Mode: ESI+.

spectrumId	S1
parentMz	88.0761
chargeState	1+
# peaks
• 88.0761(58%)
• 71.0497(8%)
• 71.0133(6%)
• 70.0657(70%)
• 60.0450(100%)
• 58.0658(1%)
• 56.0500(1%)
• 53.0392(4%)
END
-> Likely formula C4H9NO ([M+H]+, ion C4H10NO+). (p = 0.91). RT 5.0 min.
Assigned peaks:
  88.0761: C4H10NO+ (precursor)
  71.0497: C4H7O+ (NH3 lost)
  70.0657: C4H8N+ (H2O lost)
  60.0450: C2H6NO+ (C2H4 lost)
Ranked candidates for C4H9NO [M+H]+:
  N-ethylacetamide, CCNC(C)=O (0.41)
  3-methylazetidin-2-ol, CC1CNC1O (0.06)
  1-methylazetidin-2-ol, CN1CCC1O (0.06)
  2-methylazetidin-2-ol, CC1(O)CCN1 (0.04)
  none of these (0.43)

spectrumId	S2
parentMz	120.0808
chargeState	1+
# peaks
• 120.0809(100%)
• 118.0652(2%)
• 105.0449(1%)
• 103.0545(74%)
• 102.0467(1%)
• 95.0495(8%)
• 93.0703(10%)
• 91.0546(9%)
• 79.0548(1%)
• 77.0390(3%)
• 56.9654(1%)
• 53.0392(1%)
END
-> The ion is C8H10N+. (p = 1.00). RT 5.2 min.
Assigned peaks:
  120.0809: C8H10N+ (precursor)
  103.0545: C8H7+ (NH3 lost)
  93.0703: C7H9+ (HCN lost)
  91.0546: C7H7+ (CH3N lost)
  77.0390: C6H5+ (C2H5N lost)

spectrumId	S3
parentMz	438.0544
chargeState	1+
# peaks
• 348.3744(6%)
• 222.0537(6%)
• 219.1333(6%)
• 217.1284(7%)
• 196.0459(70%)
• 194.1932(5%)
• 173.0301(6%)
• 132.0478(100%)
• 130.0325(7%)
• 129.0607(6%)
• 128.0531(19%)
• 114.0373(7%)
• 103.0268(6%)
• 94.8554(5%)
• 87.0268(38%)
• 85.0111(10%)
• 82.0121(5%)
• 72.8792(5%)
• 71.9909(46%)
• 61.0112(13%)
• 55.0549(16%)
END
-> C12H23NO10S3, [M+H]+: Glucoraphanin or an isomer (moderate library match). CS(=O)CCCCC(=NOS(=O)(=O)O)SC1OC(CO)C(O)C(O)C1O. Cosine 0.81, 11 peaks. RT 4.5 min.
Assigned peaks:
  132.0478: C5H10NOS+
  130.0325: C5H8NOS+
  128.0531: C6H10NS+
  114.0373: C5H8NS+
  87.0268: C4H7S+
  85.0111: C4H5S+
  71.9909: C2H2NS+
  61.0112: C2H5S+
  55.0549: C4H7+

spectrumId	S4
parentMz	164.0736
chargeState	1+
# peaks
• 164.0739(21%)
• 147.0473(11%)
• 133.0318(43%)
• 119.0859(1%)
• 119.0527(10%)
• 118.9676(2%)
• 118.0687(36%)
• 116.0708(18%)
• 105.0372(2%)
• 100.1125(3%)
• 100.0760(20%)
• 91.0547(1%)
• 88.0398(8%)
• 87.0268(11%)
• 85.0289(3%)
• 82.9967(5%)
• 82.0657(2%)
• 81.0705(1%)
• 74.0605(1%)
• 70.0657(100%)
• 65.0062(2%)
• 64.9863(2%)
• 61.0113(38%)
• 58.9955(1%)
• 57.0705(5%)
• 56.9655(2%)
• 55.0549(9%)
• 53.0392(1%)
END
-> The ion is C6H14NO2S+. (p = 1.00). RT 4.6 min.
Assigned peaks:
  164.0739: C6H14NO2S+ (precursor)
  147.0473: C6H11O2S+ (NH3 lost)
  133.0318: C5H9O2S+ (CH5N lost)
  119.0527: C5H11OS+ (CH3NO lost)
  118.0687: C5H12NS+ (CH2O2 lost)
  116.0708: C5H10NO2+ (CH4S lost)
  100.0760: C5H10NO+ (CH4OS lost)
  88.0398: C3H6NO2+ (C3H8S lost)
  87.0268: C4H7S+ (C2H7NO2 lost)
  70.0657: C4H8N+ (C2H6O2S lost)
  61.0113: C2H5S+
  57.0705: C4H9+
  55.0549: C4H7+

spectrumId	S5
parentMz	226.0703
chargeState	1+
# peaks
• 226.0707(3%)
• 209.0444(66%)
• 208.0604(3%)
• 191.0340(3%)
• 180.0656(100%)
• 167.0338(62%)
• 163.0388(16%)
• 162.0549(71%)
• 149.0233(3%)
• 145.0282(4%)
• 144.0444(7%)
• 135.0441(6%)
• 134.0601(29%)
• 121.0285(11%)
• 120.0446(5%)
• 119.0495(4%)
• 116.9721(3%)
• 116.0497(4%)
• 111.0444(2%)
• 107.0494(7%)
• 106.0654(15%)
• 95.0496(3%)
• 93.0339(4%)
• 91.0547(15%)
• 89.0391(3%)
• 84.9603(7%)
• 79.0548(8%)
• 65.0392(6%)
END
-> Likely formula C10H11NO5 ([M+H]+, ion C10H12NO5+). Class: Carboxylic acids and derivatives. (p = 1.00). RT 5.3 min.
Assigned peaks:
  226.0707: C10H12NO5+ (precursor)
  209.0444: C10H9O5+ (NH3 lost)
  180.0656: C9H10NO3+ (CH2O2 lost)
  167.0338: C8H7O4+ (C2H5NO lost)
  163.0388: C9H7O3+ (CH5NO2 lost)
  162.0549: C9H8NO2+ (CH2O2 + H2O lost)
  145.0282: C9H5O2+ (CH7NO3 lost)
  144.0444: C9H6NO+ (CH6O4 lost)
  135.0441: C8H7O2+ (C2H5NO3 lost)
  134.0601: C8H8NO+ (C2H4O4 lost)
  121.0285: C7H5O2+
  120.0446: C7H6NO+
  107.0494: C7H7O+
  106.0654: C7H8N+
  91.0547: C7H7+
  79.0548: C6H7+
  65.0392: C5H5+
Ranked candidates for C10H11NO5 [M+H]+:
  3-carboxytyrosine, NC(Cc1ccc(O)c(C(=O)O)c1)C(=O)O (0.50)
  none of these (0.50)

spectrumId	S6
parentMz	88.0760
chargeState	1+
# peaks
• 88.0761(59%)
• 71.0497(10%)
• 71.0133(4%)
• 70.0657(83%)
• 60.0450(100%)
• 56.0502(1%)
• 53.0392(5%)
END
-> Likely formula C4H9NO ([M+H]+, ion C4H10NO+). (p = 0.91). RT 5.4 min.
Assigned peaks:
  88.0761: C4H10NO+ (precursor)
  71.0497: C4H7O+ (NH3 lost)
  70.0657: C4H8N+ (H2O lost)
  60.0450: C2H6NO+ (C2H4 lost)
  53.0392: C4H5+ (H2O + NH3 lost)
Ranked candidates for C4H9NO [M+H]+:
  N-ethylacetamide, CCNC(C)=O (0.41)
  3-methylazetidin-2-ol, CC1CNC1O (0.06)
  1-methylazetidin-2-ol, CN1CCC1O (0.06)
  2-methylazetidin-2-ol, CC1(O)CCN1 (0.04)
  none of these (0.43)

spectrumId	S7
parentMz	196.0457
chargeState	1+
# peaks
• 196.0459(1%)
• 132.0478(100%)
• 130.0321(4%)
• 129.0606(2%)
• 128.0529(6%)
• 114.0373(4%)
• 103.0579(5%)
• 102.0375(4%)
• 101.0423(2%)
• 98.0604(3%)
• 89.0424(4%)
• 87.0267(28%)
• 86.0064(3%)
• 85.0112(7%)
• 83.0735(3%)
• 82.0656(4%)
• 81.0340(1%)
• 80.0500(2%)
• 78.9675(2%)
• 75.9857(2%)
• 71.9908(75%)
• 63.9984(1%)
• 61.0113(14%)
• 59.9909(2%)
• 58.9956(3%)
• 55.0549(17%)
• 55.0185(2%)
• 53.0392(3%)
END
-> Likely formula C6H13NO2S2 ([M+H]+, ion C6H14NO2S2+). (p = 0.99). RT 4.6 min.
Assigned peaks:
  196.0459: C6H14NO2S2+ (precursor)
  132.0478: C5H10NOS+ (CH4OS lost)
  128.0529: C6H10NS+ (H4O2S lost)
  114.0373: C5H8NS+ (CH6O2S lost)
  103.0579: C5H11S+ (CH3NO2S lost)
  89.0424: C4H9S+
  87.0267: C4H7S+
  85.0112: C4H5S+
  71.9908: C2H2NS+
  61.0113: C2H5S+
  55.0549: C4H7+

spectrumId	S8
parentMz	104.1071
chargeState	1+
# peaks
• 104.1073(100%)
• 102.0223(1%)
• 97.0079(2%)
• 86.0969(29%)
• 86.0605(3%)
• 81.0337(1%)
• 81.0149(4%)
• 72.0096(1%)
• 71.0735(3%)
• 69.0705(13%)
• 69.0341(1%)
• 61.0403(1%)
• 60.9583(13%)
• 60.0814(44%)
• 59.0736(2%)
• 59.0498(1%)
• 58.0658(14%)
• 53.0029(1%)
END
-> Best ion formula, uncertain: C5H14NO+. (p = 0.88). RT 5.2 min.
Assigned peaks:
  104.1073: C5H14NO+ (precursor)
  86.0969: C5H12N+ (H2O lost)
  69.0705: C5H9+ (H2O + NH3 lost)
  60.0814: C3H10N+ (C2H4O lost)
  58.0658: C3H8N+ (C2H6O lost)

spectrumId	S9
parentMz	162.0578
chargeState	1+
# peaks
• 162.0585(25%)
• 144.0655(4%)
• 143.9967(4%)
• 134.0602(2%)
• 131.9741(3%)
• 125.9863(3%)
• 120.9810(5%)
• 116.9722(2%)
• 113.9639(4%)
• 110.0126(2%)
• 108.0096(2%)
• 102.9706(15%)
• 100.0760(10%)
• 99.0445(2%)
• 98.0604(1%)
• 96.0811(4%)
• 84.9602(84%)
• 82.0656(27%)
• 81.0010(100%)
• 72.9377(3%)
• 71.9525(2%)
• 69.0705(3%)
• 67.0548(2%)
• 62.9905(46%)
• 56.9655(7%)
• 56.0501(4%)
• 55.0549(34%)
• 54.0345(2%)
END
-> Likely formula C6H11NO2S ([M+H]+, ion C6H12NO2S+). (p = 0.98). RT 4.9 min.
Assigned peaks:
  162.0585: C6H12NO2S+ (precursor)
  100.0760: C5H10NO+ (CH2OS lost)
  96.0811: C6H10N+ (H2O2S lost)
  82.0656: C5H8N+ (CH4O2S lost)
  81.0010: CH5O2S+ (C5H7N lost)
  62.9905: CH3OS+ (C5H9NO lost)
  55.0549: C4H7+
Ranked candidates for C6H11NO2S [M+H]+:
  5-methylsulfonylpentanenitrile, CS(=O)(=O)CCCCC#N (0.13)
  none of these (0.87)

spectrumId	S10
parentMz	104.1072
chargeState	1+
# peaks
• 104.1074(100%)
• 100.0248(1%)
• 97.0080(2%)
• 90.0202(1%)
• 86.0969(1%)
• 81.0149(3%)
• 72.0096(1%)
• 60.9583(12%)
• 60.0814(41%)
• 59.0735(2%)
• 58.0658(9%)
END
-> Choline, C[N+](C)(C)CCO; C5H14NO, [M]+. No standard was run. Class: Organonitrogen compounds. (p = 0.91). RT 5.0 min.
Assigned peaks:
  104.1074: C5H14NO+ (precursor)
  60.0814: C3H10N+ protonated trimethylamine
  58.0658: C3H8N+ dimethyliminium
Ranked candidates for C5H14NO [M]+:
  Choline, C[N+](C)(C)CCO (0.91)
  none of these (0.09)

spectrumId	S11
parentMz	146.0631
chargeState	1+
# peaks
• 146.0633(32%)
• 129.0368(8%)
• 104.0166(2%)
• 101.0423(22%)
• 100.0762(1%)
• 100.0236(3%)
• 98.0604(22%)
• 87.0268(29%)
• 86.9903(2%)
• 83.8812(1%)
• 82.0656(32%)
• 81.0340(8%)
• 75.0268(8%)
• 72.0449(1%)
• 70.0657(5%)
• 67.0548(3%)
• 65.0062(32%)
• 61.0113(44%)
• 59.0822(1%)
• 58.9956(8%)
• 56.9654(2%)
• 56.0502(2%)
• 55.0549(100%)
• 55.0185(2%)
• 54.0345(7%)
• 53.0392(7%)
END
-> The ion is C6H12NOS+. Class: Sulfoxides. (p = 1.00). RT 4.7 min.
Assigned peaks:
  146.0633: C6H12NOS+ (precursor)
  129.0368: C6H9OS+ (NH3 lost)
  101.0423: C5H9S+ (CH3NO lost)
  98.0604: C5H8NO+ (CH4S lost)
  87.0268: C4H7S+ (C2H5NO lost)
  82.0656: C5H8N+ (CH4OS lost)
  81.0340: C5H5O+ (CH7NS lost)
  75.0268: C3H7S+ (C3H5NO lost)
  70.0657: C4H8N+ (C2H4OS lost)
  65.0062: CH5OS+ (C5H7N lost)
  61.0113: C2H5S+ (C4H7NO lost)
  58.9956: C2H3S+ (C4H9NO lost)
  55.0549: C4H7+ (C2H5NOS lost)
  54.0345: C3H4N+ (C3H8OS lost)
  53.0392: C4H5+ (C2H7NOS lost)

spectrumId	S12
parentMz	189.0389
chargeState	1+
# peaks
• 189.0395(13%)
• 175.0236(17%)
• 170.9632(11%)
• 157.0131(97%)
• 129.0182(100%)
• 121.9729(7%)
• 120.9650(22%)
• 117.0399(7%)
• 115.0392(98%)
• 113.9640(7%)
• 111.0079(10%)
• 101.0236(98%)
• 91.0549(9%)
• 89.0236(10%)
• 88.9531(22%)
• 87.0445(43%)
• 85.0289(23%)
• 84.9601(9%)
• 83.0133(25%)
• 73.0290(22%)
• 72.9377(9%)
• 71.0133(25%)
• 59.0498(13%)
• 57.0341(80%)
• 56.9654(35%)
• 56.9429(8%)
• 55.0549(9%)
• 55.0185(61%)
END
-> The ion is C7H9O6+. (p = 1.00). RT 4.6 min.
Assigned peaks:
  189.0395: C7H9O6+ (precursor)
  175.0236: C6H7O6+ (CH2 lost)
  157.0131: C6H5O5+ (CH4O lost)
  129.0182: C5H5O4+ (C2H4O2 lost)
  115.0392: C5H7O3+ (C2H2O3 lost)
  111.0079: C5H3O3+ (C2H6O3 lost)
  101.0236: C4H5O3+ (C3H4O3 lost)
  89.0236: C3H5O3+
  87.0445: C4H7O2+
  85.0289: C4H5O2+
  83.0133: C4H3O2+
  73.0290: C3H5O2+
  71.0133: C3H3O2+
  59.0498: C3H7O+
  57.0341: C3H5O+
  55.0549: C4H7+
  55.0185: C3H3O+

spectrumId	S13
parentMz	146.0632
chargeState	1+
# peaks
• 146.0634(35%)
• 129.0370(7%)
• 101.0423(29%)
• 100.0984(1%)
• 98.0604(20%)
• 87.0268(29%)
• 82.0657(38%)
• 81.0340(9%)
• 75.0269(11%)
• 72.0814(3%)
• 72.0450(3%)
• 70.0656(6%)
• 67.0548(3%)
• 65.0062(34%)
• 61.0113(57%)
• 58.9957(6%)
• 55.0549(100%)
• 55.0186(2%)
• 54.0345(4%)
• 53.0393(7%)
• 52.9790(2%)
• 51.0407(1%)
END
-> The ion is C6H12NOS+. (p = 1.00). RT 4.5 min.
Assigned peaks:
  146.0634: C6H12NOS+ (precursor)
  129.0370: C6H9OS+ (NH3 lost)
  101.0423: C5H9S+ (CH3NO lost)
  98.0604: C5H8NO+ (CH4S lost)
  87.0268: C4H7S+ (C2H5NO lost)
  82.0657: C5H8N+ (CH4OS lost)
  81.0340: C5H5O+ (CH7NS lost)
  75.0269: C3H7S+ (C3H5NO lost)
  70.0656: C4H8N+ (C2H4OS lost)
  65.0062: CH5OS+ (C5H7N lost)
  61.0113: C2H5S+ (C4H7NO lost)
  58.9957: C2H3S+ (C4H9NO lost)
  55.0549: C4H7+ (C2H5NOS lost)
  54.0345: C3H4N+ (C3H8OS lost)
  53.0393: C4H5+ (C2H7NOS lost)

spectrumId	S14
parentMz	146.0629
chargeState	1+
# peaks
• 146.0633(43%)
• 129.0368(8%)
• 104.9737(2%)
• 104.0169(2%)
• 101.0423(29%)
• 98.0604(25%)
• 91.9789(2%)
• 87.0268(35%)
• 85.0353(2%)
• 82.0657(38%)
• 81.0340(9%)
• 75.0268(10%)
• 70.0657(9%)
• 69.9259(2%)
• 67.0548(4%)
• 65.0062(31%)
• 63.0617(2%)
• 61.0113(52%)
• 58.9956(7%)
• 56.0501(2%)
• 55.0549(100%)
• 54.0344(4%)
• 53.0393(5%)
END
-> The ion is C6H12NOS+. (p = 1.00). RT 5.3 min.
Assigned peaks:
  146.0633: C6H12NOS+ (precursor)
  129.0368: C6H9OS+ (NH3 lost)
  101.0423: C5H9S+ (CH3NO lost)
  98.0604: C5H8NO+ (CH4S lost)
  87.0268: C4H7S+ (C2H5NO lost)
  82.0657: C5H8N+ (CH4OS lost)
  81.0340: C5H5O+ (CH7NS lost)
  75.0268: C3H7S+ (C3H5NO lost)
  70.0657: C4H8N+ (C2H4OS lost)
  67.0548: C5H7+ (CH5NOS lost)
  65.0062: CH5OS+ (C5H7N lost)
  61.0113: C2H5S+ (C4H7NO lost)
  58.9956: C2H3S+ (C4H9NO lost)
  55.0549: C4H7+ (C2H5NOS lost)
  54.0344: C3H4N+ (C3H8OS lost)
  53.0393: C4H5+ (C2H7NOS lost)

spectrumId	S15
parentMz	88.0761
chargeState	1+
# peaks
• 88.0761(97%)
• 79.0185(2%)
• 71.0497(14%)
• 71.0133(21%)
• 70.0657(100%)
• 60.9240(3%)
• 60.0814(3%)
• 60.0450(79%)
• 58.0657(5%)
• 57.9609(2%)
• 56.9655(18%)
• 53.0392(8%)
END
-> Likely formula C4H9NO ([M+H]+, ion C4H10NO+). (p = 0.91). RT 4.5 min.
Assigned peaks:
  88.0761: C4H10NO+ (precursor)
  71.0497: C4H7O+ (NH3 lost)
  70.0657: C4H8N+ (H2O lost)
  60.0450: C2H6NO+ (C2H4 lost)
  58.0657: C3H8N+ (CH2O lost)
  53.0392: C4H5+ (H2O + NH3 lost)
Ranked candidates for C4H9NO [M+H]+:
  N-ethylacetamide, CCNC(C)=O (0.41)
  3-methylazetidin-2-ol, CC1CNC1O (0.06)
  1-methylazetidin-2-ol, CN1CCC1O (0.06)
  2-methylazetidin-2-ol, CC1(O)CCN1 (0.04)
  none of these (0.43)

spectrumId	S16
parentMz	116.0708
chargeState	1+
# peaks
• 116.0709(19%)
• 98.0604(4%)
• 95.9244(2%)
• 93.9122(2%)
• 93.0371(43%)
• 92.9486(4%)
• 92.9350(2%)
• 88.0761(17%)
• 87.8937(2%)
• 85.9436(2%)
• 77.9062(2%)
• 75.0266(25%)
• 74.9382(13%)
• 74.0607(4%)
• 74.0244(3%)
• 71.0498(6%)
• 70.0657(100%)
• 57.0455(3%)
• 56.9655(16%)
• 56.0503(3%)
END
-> Likely formula C5H9NO2 ([M+H]+, ion C5H10NO2+). (p = 0.95). RT 4.9 min.
Assigned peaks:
  116.0709: C5H10NO2+ (precursor)
  88.0761: C4H10NO+ (CO lost)
  71.0498: C4H7O+ (CH3NO lost)
  70.0657: C4H8N+ (CH2O2 lost)
Ranked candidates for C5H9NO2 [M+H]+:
  Allylglycine, C=CCC(N)C(=O)O (0.11)
  Proline, O=C(O)C1CCCN1 (0.08)
  3-amino-5-methyloxolan-2-one, CC1CC(N)C(=O)O1 (0.04)
  none of these (0.77)

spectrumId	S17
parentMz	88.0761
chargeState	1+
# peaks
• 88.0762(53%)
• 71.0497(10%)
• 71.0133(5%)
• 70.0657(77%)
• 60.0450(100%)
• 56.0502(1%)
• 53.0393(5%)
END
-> Likely formula C4H9NO ([M+H]+, ion C4H10NO+). (p = 0.91). RT 5.2 min.
Assigned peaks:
  88.0762: C4H10NO+ (precursor)
  71.0497: C4H7O+ (NH3 lost)
  70.0657: C4H8N+ (H2O lost)
  60.0450: C2H6NO+ (C2H4 lost)
  53.0393: C4H5+ (H2O + NH3 lost)
Ranked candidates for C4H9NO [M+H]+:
  N-ethylacetamide, CCNC(C)=O (0.41)
  3-methylazetidin-2-ol, CC1CNC1O (0.06)
  1-methylazetidin-2-ol, CN1CCC1O (0.06)
  2-methylazetidin-2-ol, CC1(O)CCN1 (0.04)
  none of these (0.43)

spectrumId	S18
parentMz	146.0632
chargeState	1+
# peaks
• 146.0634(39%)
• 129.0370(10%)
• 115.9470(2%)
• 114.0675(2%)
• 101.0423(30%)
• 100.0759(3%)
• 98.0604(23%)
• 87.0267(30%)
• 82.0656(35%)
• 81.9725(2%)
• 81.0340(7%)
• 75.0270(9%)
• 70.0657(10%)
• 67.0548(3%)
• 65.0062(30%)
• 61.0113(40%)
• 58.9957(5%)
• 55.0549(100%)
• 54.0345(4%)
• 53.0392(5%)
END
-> The ion is C6H12NOS+. Class: Sulfoxides. (p = 1.00). RT 5.1 min.
Assigned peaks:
  146.0634: C6H12NOS+ (precursor)
  129.0370: C6H9OS+ (NH3 lost)
  101.0423: C5H9S+ (CH3NO lost)
  98.0604: C5H8NO+ (CH4S lost)
  87.0267: C4H7S+ (C2H5NO lost)
  82.0656: C5H8N+ (CH4OS lost)
  81.0340: C5H5O+ (CH7NS lost)
  75.0270: C3H7S+ (C3H5NO lost)
  70.0657: C4H8N+ (C2H4OS lost)
  65.0062: CH5OS+ (C5H7N lost)
  61.0113: C2H5S+ (C4H7NO lost)
  58.9957: C2H3S+ (C4H9NO lost)
  55.0549: C4H7+ (C2H5NOS lost)
  53.0392: C4H5+ (C2H7NOS lost)

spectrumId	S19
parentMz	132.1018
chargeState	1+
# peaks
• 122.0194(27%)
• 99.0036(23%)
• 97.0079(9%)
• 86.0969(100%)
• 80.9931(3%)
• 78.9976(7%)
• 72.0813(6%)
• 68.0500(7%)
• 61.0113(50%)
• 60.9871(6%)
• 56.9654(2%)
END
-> Likely formula C6H13NO2 ([M+H]+, ion C6H14NO2+). (p = 0.94). RT 4.9 min.
Assigned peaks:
  86.0969: C5H12N+ (CH2O2 lost)
  72.0813: C4H10N+ (C2H4O2 lost)
  68.0500: C4H6N+ (C2H8O2 lost)
Ranked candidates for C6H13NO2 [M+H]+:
  Leucine, CC(C)CC(N)C(=O)O (0.25)
  Isoleucine, CCC(C)C(N)C(=O)O (0.13)
  Norleucine, CCCCC(N)C(=O)O (0.03)
  none of these (0.59)

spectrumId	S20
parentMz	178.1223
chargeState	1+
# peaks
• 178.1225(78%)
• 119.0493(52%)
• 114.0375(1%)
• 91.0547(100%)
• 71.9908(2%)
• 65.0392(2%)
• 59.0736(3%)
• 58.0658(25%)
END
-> The ion is C11H16NO+. (p = 1.00). RT 5.0 min.
Assigned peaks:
  178.1225: C11H16NO+ (precursor)
  119.0493: C8H7O+ (C3H9N lost)
  91.0547: C7H7+ (C4H9NO lost)
  58.0658: C3H8N+
Ranked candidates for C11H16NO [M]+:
  trimethyl-(2-oxo-1-phenylethyl)azanium, C[N+](C)(C)C(C=O)c1ccccc1 (0.09)
  (4-formylphenyl)methyl-trimethylazanium, C[N+](C)(C)Cc1ccc(C=O)cc1 (0.09)
  trimethyl(phenacyl)azanium, C[N+](C)(C)CC(=O)c1ccccc1 (0.07)
  none of these (0.75)

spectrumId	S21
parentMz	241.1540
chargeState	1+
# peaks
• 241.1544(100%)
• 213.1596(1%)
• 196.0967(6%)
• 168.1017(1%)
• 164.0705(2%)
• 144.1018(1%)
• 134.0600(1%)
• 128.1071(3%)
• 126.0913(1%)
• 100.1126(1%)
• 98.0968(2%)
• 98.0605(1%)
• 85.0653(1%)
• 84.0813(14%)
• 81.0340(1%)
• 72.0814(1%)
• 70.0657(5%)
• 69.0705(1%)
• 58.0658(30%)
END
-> The ion is C12H21N2O3+. (p = 1.00). RT 4.6 min.
Assigned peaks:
  241.1544: C12H21N2O3+ (precursor)
  196.0967: C10H14NO3+ (C2H7N lost)
  168.1017: C9H14NO2+ (C3H7NO lost)
  164.0705: C9H10NO2+ (C3H11NO lost)
  128.1071: C7H14NO+
  98.0968: C6H12N+
  84.0813: C5H10N+
  70.0657: C4H8N+
  58.0658: C3H8N+
Ranked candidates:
  N,N-dimethyl-prolyl-proline, C[N+]1(C)CCCC1C(=O)N1CCCC1C(=O)O as [M]+ (0.30)
  CN(C)CCC=CC(=O)N1CCCC1C(=O)O as [M+H]+ (in silico) (0.03)
  none of these (0.67)

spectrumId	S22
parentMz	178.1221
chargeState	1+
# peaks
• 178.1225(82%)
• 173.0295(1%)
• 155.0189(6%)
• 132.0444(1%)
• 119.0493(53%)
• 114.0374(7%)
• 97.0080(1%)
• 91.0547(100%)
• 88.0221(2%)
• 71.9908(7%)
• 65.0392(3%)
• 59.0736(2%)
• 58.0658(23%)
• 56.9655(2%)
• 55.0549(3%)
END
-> The ion is C11H16NO+. (p = 1.00). RT 5.3 min.
Assigned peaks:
  178.1225: C11H16NO+ (precursor)
  119.0493: C8H7O+ (C3H9N lost)
  91.0547: C7H7+ (C4H9NO lost)
  58.0658: C3H8N+
Ranked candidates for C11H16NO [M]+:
  trimethyl-(2-oxo-1-phenylethyl)azanium, C[N+](C)(C)C(C=O)c1ccccc1 (0.09)
  (4-formylphenyl)methyl-trimethylazanium, C[N+](C)(C)Cc1ccc(C=O)cc1 (0.09)
  trimethyl(phenacyl)azanium, C[N+](C)(C)CC(=O)c1ccccc1 (0.07)
  none of these (0.75)

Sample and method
Species: Arabidopsis thaliana
Mass spectrometer: Q Exactive
Genotype: sulfotransferase 2a mutant
Setting: far-red enriched light
Time: 6 h after wounding
Extract: methanol-water (1:1)
Treatment: wounding
Method: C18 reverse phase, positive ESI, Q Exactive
Material: leaves
Project: Athaliana WT mutant 0-6h positive mode
Accession: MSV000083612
